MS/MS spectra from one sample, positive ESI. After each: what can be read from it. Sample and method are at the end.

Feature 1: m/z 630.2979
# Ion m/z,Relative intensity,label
290.1681,15,
289.1654,100,C14H25O6+
271.1550,27,C14H23O5+
253.1438,42,
235.1335,27,C14H19O3+
217.1230,35,C14H17O2+
211.1337,16,C12H19O3+
209.0811,18,C11H13O4+
199.1123,12,C14H15O+
193.1227,12,C12H17O2+
175.1123,11,C12H15O+
169.1230,9,C10H17O2+
147.1178,13,C11H15+
121.0653,32,C8H9O+
109.0290,9,C6H5O2+
93.0706,9,C7H9+
86.0972,13,
85.0293,20,C4H5O2+
Interpretation: C26H48NO16+; most likely C26H44O16 as [M+NH4]+. No structure assigned. Retention 8.9 min.
Possible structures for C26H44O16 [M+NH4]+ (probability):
0.16 CC(CC=CCC(C)C(CC(=O)O)OC1OC(CO)C(O)C(O)C1O)C(CC(=O)O)OC1OC(CO)C(O)C(O)C1O
0.84 other

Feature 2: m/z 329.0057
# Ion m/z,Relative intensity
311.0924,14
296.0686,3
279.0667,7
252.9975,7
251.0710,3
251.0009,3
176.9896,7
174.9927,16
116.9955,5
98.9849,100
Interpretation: Unassigned. Retention 8.9 min.

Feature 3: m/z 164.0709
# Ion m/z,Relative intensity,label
164.0710,27,precursor
147.1172,4,
140.0711,4,
137.0797,12,
136.0762,100,C8H10NO+ (CO lost)
123.0811,3,
119.0861,5,
108.0814,3,
107.0861,4,
105.0706,4,C8H9+ (CHNO2 lost)
95.0501,2,
93.0707,6,C7H9+ (C2HNO2 lost)
91.0550,8,C7H7+ (C2H3NO2 lost)
81.0706,2,
79.0551,8,C6H7+ (C3H3NO2 lost)
72.0453,5,C3H6NO+ (C6H4O lost)
71.0500,6,C4H7O+ (C5H3NO lost)
Interpretation: Composition C9H10NO2+; not identified further. Retention 8.9 min.
Possible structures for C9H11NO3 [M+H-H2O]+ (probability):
0.15 Tyrosine, NC(Cc1ccc(O)cc1)C(=O)O
0.05 2-(2-imino-6-oxocyclohexylidene)propanoic acid, CC(C(=O)O)=C1C(=N)CCCC1=O
0.04 CC(=O)c1c(CO)cnc(C)c1O
0.03 3-Hydroxyphenylalanine, NC(Cc1cccc(O)c1)C(=O)O
0.73 other

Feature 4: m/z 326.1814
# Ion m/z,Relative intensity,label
299.1287,6,
292.1188,5,
267.1357,5,
267.1032,5,
251.0011,7,
250.1081,5,
174.9928,14,
148.1053,7,
147.1020,71,C7H15O3+ (C6H13NO5 lost)
137.0602,7,C8H9O2+ (C5H19NO6 lost)
119.1072,16,C6H15O2+
116.9952,3,
98.9849,71,
88.0845,6,
87.0812,100,C5H11O+
85.0292,13,C4H5O2+
70.0741,3,
69.0707,48,C5H9+
Interpretation: C13H28NO8+; most likely C13H24O8 as [M+NH4]+. No structure assigned. Retention 8.9 min.

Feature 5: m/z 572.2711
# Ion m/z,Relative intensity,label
393.1897,10,
376.1841,10,
375.1811,58,
357.1718,19,
246.1443,5,
213.1601,9,
185.1648,5,
167.0707,50,C9H11O3+
163.0754,29,C10H11O2+
151.0755,11,C9H11O2+
147.0768,11,
137.0602,100,C8H9O2+
131.0498,10,C9H7O+
107.0495,9,C7H7O+
86.0971,29,
85.0290,5,C4H5O2+
72.0816,15,
70.0658,10,
Interpretation: Composition C27H42NO12+; not identified further. Likely class: Lignan glycosides. Retention 9.0 min.

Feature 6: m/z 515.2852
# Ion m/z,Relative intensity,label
515.2859,100,precursor
353.2248,9,
352.2218,35,C16H31N3NaO4+ (C9H9NO2 lost)
334.2123,1,
307.2193,2,
306.2165,11,C15H29N3NaO2+
240.1403,3,
239.1375,29,C10H20N2NaO3+
221.1261,1,
220.1422,2,
204.0640,1,C9H11NNaO3+
154.0842,6,C6H13NNaO2+
150.0532,5,C6H9NNaO2+
140.0690,4,C5H11NNaO2+
136.0761,2,C8H10NO+
86.0972,2,C5H12N+
84.0815,2,C5H10N+
72.0816,2,C4H10N+
Interpretation: C25H40N4NaO6+; most likely C25H40N4O6 as [M+Na]+. No structure assigned. Likely class: Polypeptides. Retention 9.0 min.

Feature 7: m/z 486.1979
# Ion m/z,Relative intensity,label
486.2007,38,precursor
469.1928,34,
468.1879,100,C22H30NO10+ (H2O lost)
451.1802,18,
450.1768,74,
422.1847,16,
226.1084,21,C11H16NO4+
216.1243,19,C10H18NO4+
198.1132,32,C10H16NO3+
195.1026,22,C11H15O3+
180.1024,40,C10H14NO2+
125.0478,28,C6H7NO2+•
120.0448,20,C7H6NO+
97.0291,17,C5H5O2+
91.0551,26,C7H7+
86.0973,26,C5H12N+
84.0815,26,C5H10N+
72.0817,33,C4H10N+
Interpretation: C22H32NO11+; most likely C22H31NO11 as [M+H]+. No structure assigned. Retention 9.0 min.

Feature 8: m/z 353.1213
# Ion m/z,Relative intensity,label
353.1208,93,precursor
249.0616,65,C9H13O8+ (C6H9Na lost)
247.1293,15,
231.0507,54,C9H11O7+ (C6H11NaO lost)
191.0694,17,C9H12NaO3+ (C6H10O5 lost)
145.0501,49,C6H9O4+
137.0605,14,C8H9O2+
127.0396,100,C6H7O3+
123.0559,11,
109.0291,18,C6H5O2+
107.0500,25,C7H7O+
105.0190,54,C3H5O4+
99.0447,29,C5H7O2+
97.0292,55,C5H5O2+
87.0084,32,C3H3O3+
85.0292,75,C4H5O2+
81.0343,24,C5H5O+
69.0344,37,C4H5O+
Interpretation: C15H22NaO8+; most likely C15H22O8 as [M+Na]+. No structure assigned. Retention 9.1 min.

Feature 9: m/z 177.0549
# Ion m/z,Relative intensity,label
177.0544,47,precursor
160.0762,8,
150.0917,14,
149.0603,27,C9H9O2+ (CO lost)
146.0731,35,
146.0321,14,
145.0289,100,C9H5O2+ (CH4O lost)
136.0762,15,
135.0452,7,C8H7O2+ (C2H2O lost)
121.0655,21,C8H9O+ (C2O2 lost)
117.0707,11,
117.0341,45,C8H5O+ (C2H4O2 lost)
108.0452,10,
106.0420,10,
93.0706,8,C7H9+ (C3O3 lost)
91.0550,14,C7H7+ (C3H2O3 lost)
89.0393,20,C7H5+ (C3H4O3 lost)
88.0223,34,
Interpretation: Composition C10H9O3+; not identified further. Retention 9.1 min.

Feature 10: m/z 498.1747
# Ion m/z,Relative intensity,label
498.1741,100,precursor
463.1606,7,
362.1367,3,C17H23NaO7+•
336.1219,12,C18H19NNaO4+ (C6H10O5 lost)
271.0955,3,C14H16NaO4+
227.0910,8,C9H16NaO5+
209.0816,8,C11H13O4+
181.0496,6,C9H9O4+
169.0979,8,
155.0706,8,C8H11O3+
141.1026,6,
140.0472,3,C8H7NNa+
137.0603,10,C8H9O2+
110.0720,5,
107.0497,3,C7H7O+
86.0970,7,C5H12N+
72.0815,6,C4H10N+
70.0660,18,C4H8N+
Interpretation: C24H29NNaO9+; most likely C24H29NO9 as [M+Na]+. No structure assigned. Likely class: Organooxygen compounds. Another ion of the same compound would help confirm this. Retention 9.1 min.

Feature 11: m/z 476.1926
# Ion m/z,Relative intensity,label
459.2799,10,
315.1436,22,
314.1395,100,C18H20NO4+ (C6H10O5 lost)
178.0585,14,
177.0553,96,C10H9O3+
155.0818,10,
145.0289,38,C9H5O2+
133.0860,4,
127.0869,12,
121.0654,35,C8H9O+
107.0499,4,C7H7O+
89.0603,18,C4H9O2+
86.0971,8,C5H12N+
85.0289,7,C4H5O2+
84.0814,4,
81.0340,3,
70.0660,31,C4H8N+
69.0343,5,C4H5O+
Interpretation: C24H30NO9+; most likely C24H29NO9 as [M+H]+. No structure assigned. Likely class: Organooxygen compounds. Retention 9.1 min.
Possible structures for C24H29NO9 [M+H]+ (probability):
0.47 COc1cc(C=CC(=O)NCCc2ccc(O)cc2)ccc1OC1OC(CO)C(O)C(O)C1O
0.30 N-feruloyl tyramine-4-O-glucoside, COc1cc(C=CC(=O)NCCc2ccc(OC3OC(CO)C(O)C(O)C3O)cc2)ccc1O
0.23 other

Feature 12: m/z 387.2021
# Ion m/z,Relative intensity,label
387.2025,100,precursor
371.2277,17,
209.0814,17,C11H13O4+ (C8H18O4 lost)
207.1386,18,C13H19O2+ (C6H12O6 lost)
191.0707,37,C11H11O3+ (C8H20O5 lost)
181.1227,11,C11H17O2+
167.0708,9,C9H11O3+
163.1123,18,C11H15O+
151.0758,45,C9H11O2+
145.0500,8,C6H9O4+
137.0601,13,C8H9O2+
127.0393,8,C6H7O3+
123.0811,16,C8H11O+
107.0498,23,C7H7O+
97.0290,10,C5H5O2+
89.0604,15,C4H9O2+
85.0292,31,C4H5O2+
69.0342,10,C4H5O+
Interpretation: C19H31O8+; most likely C19H30O8 as [M+H]+. No structure assigned. Retention 9.1 min.

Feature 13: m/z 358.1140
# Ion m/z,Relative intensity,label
341.1400,15,
323.0767,28,
311.1284,9,
179.0705,42,C10H11O3+ (C5H9NO6 lost)
171.0451,49,C11H7O2+ (C4H13NO7 lost)
167.0707,10,C9H11O3+ (C6H9NO6 lost)
161.0602,56,C10H9O2+ (C5H11NO7 lost)
151.0754,12,C9H11O2+
147.0799,10,
142.0869,9,
137.0604,46,C8H9O2+
135.1175,12,C10H15+
121.0649,13,C8H9O+
107.0860,13,C8H11+
107.0498,25,C7H7O+
105.0706,16,C8H9+
91.0550,100,C7H7+
81.0341,12,C5H5O+
Interpretation: C15H20NO9+; most likely C15H16O9 as [M+NH4]+. No structure assigned. Retention 9.1 min.

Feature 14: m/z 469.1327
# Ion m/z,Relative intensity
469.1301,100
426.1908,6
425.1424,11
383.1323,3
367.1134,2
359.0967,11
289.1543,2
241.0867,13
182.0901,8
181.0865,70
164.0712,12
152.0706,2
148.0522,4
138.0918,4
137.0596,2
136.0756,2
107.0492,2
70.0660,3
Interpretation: Not annotated. Retention 9.2 min.

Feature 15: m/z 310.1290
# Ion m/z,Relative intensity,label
310.1333,16,precursor
294.1134,16,
292.1191,15,C15H18NO5+ (H2O lost)
274.1083,9,C15H16NO4+ (2 H2O lost)
256.0979,12,C15H14NO3+ (3 H2O lost)
234.0921,8,
228.1027,8,C14H14NO2+ (CH6O4 lost)
205.0980,5,
188.0712,11,C11H10NO2+ (C4H10O4 lost)
172.0478,5,
171.0446,39,
161.0602,13,C10H9O2+ (C5H11NO4 lost)
143.0496,12,C10H7O+ (C5H13NO5 lost)
130.0657,26,C9H8N+ (C6H12O6 lost)
117.0705,7,C9H9+ (C6H11NO6 lost)
107.0498,19,C7H7O+
91.0550,10,C7H7+
86.0608,100,C4H8NO+
Interpretation: C15H20NO6+; most likely C15H19NO6 as [M+H]+. No structure assigned. Retention 9.2 min.

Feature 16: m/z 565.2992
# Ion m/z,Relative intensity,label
565.3062,4,precursor
435.2076,7,
434.2048,28,C20H28N5O6+ (C6H13NO2 lost)
406.2097,6,C19H28N5O5+ (C7H13NO3 lost)
336.1381,5,
335.1359,29,
290.1148,7,C14H16N3O4+
235.1444,4,
233.0923,4,
172.0721,29,C6H10N3O3+
155.0455,13,C6H7N2O3+
137.0796,8,
136.0762,100,C8H10NO+
127.0508,15,C5H7N2O2+
107.0497,4,
91.0550,4,
86.0973,4,
72.0816,15,C4H10N+
Interpretation: C26H41N6O8+; most likely C26H40N6O8 as [M+H]+. No structure assigned. Retention 9.2 min.

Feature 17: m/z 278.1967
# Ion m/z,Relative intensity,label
261.0668,81,
233.0712,27,
207.1382,10,C13H19O2+ (H9NO3 lost)
190.1159,14,
189.1128,100,C9H17O4+ (C4H11NO lost)
171.1023,10,
149.0239,59,
132.0532,23,
131.0496,18,C9H7O+ (C4H21NO4 lost)
129.0661,8,
125.0967,39,C8H13O+ (C5H15NO4 lost)
120.0809,9,
107.0860,8,C8H11+ (C5H17NO5 lost)
97.1020,41,C7H13+ (C6H15NO5 lost)
83.0863,17,C6H11+ (C7H17NO5 lost)
81.0706,10,C6H9+ (C7H19NO5 lost)
70.0661,11,
55.0552,11,C4H7+
Interpretation: C13H28NO5+; most likely C13H24O5 as [M+NH4]+. No structure assigned. Retention 9.3 min.
Possible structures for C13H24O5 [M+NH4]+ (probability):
0.17 9-(4-hydroxybutoxy)-9-oxononanoic acid, O=C(O)CCCCCCCC(=O)OCCCCO
0.12 9-(2-hydroxybutoxy)-9-oxononanoic acid, CCC(O)COC(=O)CCCCCCCC(=O)O
0.71 other

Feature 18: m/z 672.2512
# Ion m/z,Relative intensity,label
494.1759,6,
493.1721,21,C24H29O11+ (C6H13NO5 lost)
332.1220,21,
331.1187,100,C18H19O6+
300.0977,12,
299.0923,35,C17H15O5+
285.0760,5,
271.0974,12,C16H15O4+
256.0739,8,
240.0777,5,
239.0707,9,C15H11O3+
212.0806,5,
211.0760,23,C14H11O2+
183.0811,7,C13H11O+
107.0497,7,C7H7O+
97.0292,5,C5H5O2+
85.0292,16,C4H5O2+
69.0344,5,C4H5O+
Interpretation: C30H42NO16+; most likely C30H38O16 as [M+NH4]+. No structure assigned. Likely class: Organooxygen compounds. Retention 9.3 min.

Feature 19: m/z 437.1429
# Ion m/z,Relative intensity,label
437.1432,100,precursor
393.1523,4,
351.1429,3,C16H24NaO7+ (C3H2O3 lost)
289.0536,18,
285.0975,3,
245.0637,3,C8H14NaO7+ (C11H12O3 lost)
219.0661,6,C12H11O4+
209.0821,4,C11H13O4+
196.0744,5,C10H12O4+•
195.0664,3,C10H11O4+
192.0787,3,C11H12O3+•
181.0501,13,C9H9O4+
178.0625,5,C10H10O3+•
167.0707,5,C9H11O3+
153.0553,4,C8H9O3+
151.0395,21,C8H7O3+
149.0601,3,C9H9O2+
107.0495,3,C7H7O+
Interpretation: C19H26NaO10+; most likely C19H26O10 as [M+Na]+. No structure assigned. Retention 9.3 min.
Possible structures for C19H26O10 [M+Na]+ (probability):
0.10 CC(CCc1ccc(O)cc1)OC1OC(COC(=O)CC(=O)O)C(O)C(O)C1O (in silico)
0.04 CC(C)c1ccc(CO)c(OC2OC(COC(=O)CC(=O)O)C(O)C(O)C2O)c1
0.86 other

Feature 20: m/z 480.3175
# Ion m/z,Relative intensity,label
255.1591,17,
237.1857,50,C15H25O2+
219.1748,36,C15H23O+
201.1630,13,
165.1281,100,C11H17O+
147.1176,45,C11H15+
145.1016,13,C11H13+
143.1072,60,C8H15O2+
137.0599,15,C8H9O2+
125.0967,12,C8H13O+
123.1175,13,C9H15+
121.1019,87,C9H13+
119.0860,24,C9H11+
107.0862,23,C8H11+
105.0707,31,C8H9+
95.0863,17,C7H11+
93.0705,20,C7H9+
81.0707,28,C6H9+
Interpretation: C23H46NO9+; most likely C23H42O9 as [M+NH4]+. No structure assigned. Retention 9.3 min.

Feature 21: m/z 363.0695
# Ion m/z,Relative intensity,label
363.0699,100,precursor
322.1322,1,
318.0690,2,
317.0647,25,C14H14NaO7+ (CH2O2 lost)
309.2069,3,
301.0690,2,C14H14NaO6+ (CH2O3 lost)
184.0765,5,
167.1075,2,
137.0603,10,C8H9O2+
107.0499,5,C7H7O+
105.0704,2,C8H9+
97.0652,1,C6H9O+
95.0862,2,C7H11+
93.0707,3,C7H9+
91.0550,2,C7H7+
81.0705,2,C6H9+
81.0342,1,C5H5O+
79.0549,2,C6H7+
Interpretation: C15H16NaO9+; most likely C15H16O9 as [M+Na]+. No structure assigned. Retention 9.3 min.

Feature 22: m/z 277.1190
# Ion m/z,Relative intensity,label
200.1068,5,
189.1127,5,
183.0660,42,C9H11O4+ (C5H6N2 lost)
140.0425,8,
139.0395,100,C7H7O3+ (C7H10N2O lost)
132.0535,5,
131.0497,41,C9H7O+ (C5H10N2O3 lost)
129.0665,15,C5H9N2O2+ (C9H8O2 lost)
111.0446,7,C6H7O2+ (C8H10N2O2 lost)
107.0498,6,C7H7O+ (C7H10N2O3 lost)
105.0706,7,C8H9+ (C6H8N2O4 lost)
103.0549,6,C8H7+ (C6H10N2O4 lost)
95.0499,46,C6H7O+ (C8H10N2O3 lost)
91.0549,3,
83.0611,6,C4H7N2+ (C10H10O4 lost)
83.0499,3,
81.0705,5,C6H9+ (C8H8N2O4 lost)
67.0551,21,C5H7+
Interpretation: Composition C14H17N2O4+; not identified further. Retention 9.3 min.

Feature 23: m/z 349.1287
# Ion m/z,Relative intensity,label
349.1240,10,
331.1202,14,C18H19O6+ (H2O lost)
303.1229,14,
239.0244,6,
208.0691,11,
207.0660,80,C11H11O4+ (C7H10O3 lost)
187.0610,4,
179.0709,32,C10H11O3+ (C8H10O4 lost)
153.1276,7,C10H17O+ (C8H4O6 lost)
152.0428,9,
151.0396,100,C8H7O3+ (C10H14O4 lost)
137.0601,11,C8H9O2+
135.1175,4,
127.0394,7,C6H7O3+
107.0497,8,C7H7O+
86.0971,16,
85.0291,9,C4H5O2+
81.0342,4,
Interpretation: Level 4: C18H20O7 | [M+H]+. Retention 9.3 min.

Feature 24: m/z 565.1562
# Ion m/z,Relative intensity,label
565.1557,12,precursor
404.1071,26,
403.1037,100,C20H19O9+ (C6H10O5 lost)
386.0966,4,
385.0927,15,
368.0858,12,
367.0824,49,C20H15O7+ (C6H14O7 lost)
343.0822,9,C18H15O7+
339.0875,5,C19H15O6+
337.0714,13,
325.0715,5,
314.0750,10,
313.0715,47,C17H13O6+
297.0763,11,
295.0611,6,C17H11O5+
284.0677,15,
283.0609,22,C16H11O5+
121.0289,4,C7H5O2+
Interpretation: C26H29O14+; most likely C26H28O14 as [M+H]+. No structure assigned. Likely class: Flavonoids. Retention 9.4 min.

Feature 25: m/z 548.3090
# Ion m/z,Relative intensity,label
548.3098,49,precursor
530.2997,3,
429.2513,10,C23H33N4O4+ (C4H9NO3 lost)
358.2137,8,C20H28N3O3+ (C7H14N2O4 lost)
338.1715,5,
320.1615,3,
233.1657,3,
219.1136,6,C12H15N2O2+
211.1448,20,C11H19N2O2+
191.1190,7,C11H15N2O+
191.0710,3,
184.1532,4,
183.1498,48,C10H19N2O+
173.0927,5,C7H13N2O3+
120.0813,31,C8H10N+
86.0972,16,C5H12N+
71.0693,3,
70.0660,100,C4H8N+
Interpretation: C27H42N5O7+; most likely C27H41N5O7 as [M+H]+. No structure assigned. Likely class: Polypeptides. Retention 9.4 min.
Possible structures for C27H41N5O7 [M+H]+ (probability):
0.19 CCC(C)C(NC(=O)C1CCCN1)C(=O)NC(Cc1ccccc1)C(=O)NC(C)C(=O)NC(C(=O)O)C(C)O (in silico)
0.81 other

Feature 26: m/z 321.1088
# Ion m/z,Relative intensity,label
275.1025,5,
216.0855,12,
215.0822,100,C12H11N2O2+ (C3H6O4 lost)
207.0656,8,C11H11O4+ (C4H6N2O2 lost)
188.0706,3,
178.0866,11,C10H12NO2+ (C5H5NO4 lost)
170.0807,6,
169.0765,54,C11H9N2+ (C4H8O6 lost)
159.0918,3,
130.0652,5,C9H8N+ (C6H9NO6 lost)
123.0444,10,C7H7O2+ (C8H10N2O4 lost)
118.0656,5,C8H8N+
108.0531,6,
107.0498,63,C7H7O+
70.0659,6,C4H8N+
Interpretation: C15H17N2O6+; most likely C15H16N2O6 as [M+H]+. No structure assigned. Likely class: Carboxylic acids and derivatives. Retention 9.4 min.
Possible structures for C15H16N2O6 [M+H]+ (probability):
0.14 O=C(O)CC(NC(Cc1c[nH]c2ccccc12)C(=O)O)C(=O)O
0.08 O=C(O)CC(O)C(=O)NC(Cc1c[nH]c2ccccc12)C(=O)O (in silico)
0.78 other

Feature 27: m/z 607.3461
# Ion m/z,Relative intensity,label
607.3381,14,
427.2742,10,
426.2716,33,
394.2341,9,
314.1897,8,
313.1878,63,C13H29O8+
254.1499,6,
214.1191,56,C9H16N3O3+
213.1604,10,C11H21N2O2+
186.1244,100,C8H16N3O2+
185.1658,17,C10H21N2O+
169.0973,16,C8H13N2O2+
160.0955,8,
159.0922,12,C10H11N2+
141.1029,17,C7H13N2O+
127.0871,17,C6H11N2O+
86.0972,53,C5H12N+
72.0816,78,C4H10N+
Interpretation: C29H47N6O8+; most likely C29H46N6O8 as [M+H]+. No structure assigned. Likely class: Carboxylic acids and derivatives. Retention 9.4 min.

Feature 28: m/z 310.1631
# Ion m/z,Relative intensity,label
310.1646,18,precursor
294.1139,10,
279.1024,85,
251.1074,91,
247.0761,27,
237.1111,58,C11H18NaO4+ (C3H7NO lost)
236.1044,11,
235.0958,14,C11H16NaO4+ (C3H9NO lost)
223.0949,17,C10H16NaO4+ (C4H9NO lost)
219.0811,62,
191.0861,40,
187.0759,34,C12H11O2+ (C2H14NNaO3 lost)
161.0602,27,C10H9O2+ (C4H16NNaO3 lost)
137.0602,100,C8H9O2+ (C6H16NNaO3 lost)
133.0653,11,C9H9O+ (C5H16NNaO4 lost)
130.0657,14,C9H8N+ (C5H17NaO5 lost)
107.0499,31,C7H7O+
105.0706,12,C8H9+
Interpretation: Composition C14H25NNaO5+; not identified further. Another ion of the same compound would help confirm this. Retention 9.5 min.

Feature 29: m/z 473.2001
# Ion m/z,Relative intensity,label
473.2011,100,precursor
411.2010,1,C19H32NaO8+ (CH2O3 lost)
312.1523,3,
311.1476,21,C14H24NaO6+ (C6H10O5 lost)
293.1368,3,C14H22NaO5+ (C6H12O6 lost)
249.1473,6,C13H22NaO3+
203.0535,8,C6H12NaO6+
Interpretation: C20H34NaO11+; most likely C20H34O11 as [M+Na]+. No structure assigned. Retention 9.5 min.

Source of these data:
Organism: Cyrtopodium glutiniferum
Instrument: Q Exactive Plus
Preparation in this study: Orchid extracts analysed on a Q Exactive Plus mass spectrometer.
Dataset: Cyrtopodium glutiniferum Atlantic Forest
